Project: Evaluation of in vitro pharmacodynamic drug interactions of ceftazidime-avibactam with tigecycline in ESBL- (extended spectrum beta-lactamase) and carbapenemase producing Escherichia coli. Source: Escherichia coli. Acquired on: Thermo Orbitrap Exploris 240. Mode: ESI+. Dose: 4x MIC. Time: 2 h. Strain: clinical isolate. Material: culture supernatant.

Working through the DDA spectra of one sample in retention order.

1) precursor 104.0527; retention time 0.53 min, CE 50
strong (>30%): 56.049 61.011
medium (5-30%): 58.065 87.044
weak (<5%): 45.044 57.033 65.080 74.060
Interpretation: Likely formula C4H9NS ([M+H]+, ion C4H10NS+). (p = 0.93).
Ranked candidates for C4H9NS [M+H]+: 0.17 CSCCC=N (in silico); 0.10 1-(methylsulfanylmethyl)aziridine, CSCN1CC1; 0.05 N-(methylsulfanylmethyl)ethenamine, C=CNCSC; 0.68 other
Assigned peaks: 56.049 C3H6N+; 58.065 C3H8N+; 61.011 C2H5S+

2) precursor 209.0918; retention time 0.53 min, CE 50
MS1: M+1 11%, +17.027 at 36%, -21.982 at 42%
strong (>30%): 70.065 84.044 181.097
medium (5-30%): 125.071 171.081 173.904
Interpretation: Ion formula C10H13N2O3+; adduct and structure open. Class: Carboxylic acids and derivatives. (p = 1.00).
Ranked candidates: 0.21 1,7-diazatricyclo[7.3.0.03,7]dodecane-2,6,8-trione, O=C1C2CCC(=O)N2C(=O)C2CCCN12 as [M+H]+; 0.10 Cyclo(Pro-Glu), O=C(O)CCC1NC(=O)C2CCCN2C1=O as [M+H-H2O]+; 0.06 PyroGlu-Pro, O=C1CCC(C(=O)N2CCCC2C(=O)O)N1 as [M+H-H2O]+; 0.63 other
Assigned peaks: 70.065 C4H8N+; 84.044 C4H6NO+; 125.071 C6H9N2O+; 181.097 C9H13N2O2+

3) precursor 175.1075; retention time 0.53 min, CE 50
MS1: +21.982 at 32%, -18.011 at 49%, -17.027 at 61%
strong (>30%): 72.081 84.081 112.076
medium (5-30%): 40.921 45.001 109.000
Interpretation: Ion formula C7H15N2O3+; adduct and structure open. Class: Carboxylic acids and derivatives. (p = 0.99).
Assigned peaks: 72.081 C4H10N+; 84.081 C5H10N+; 112.076 C6H10NO+
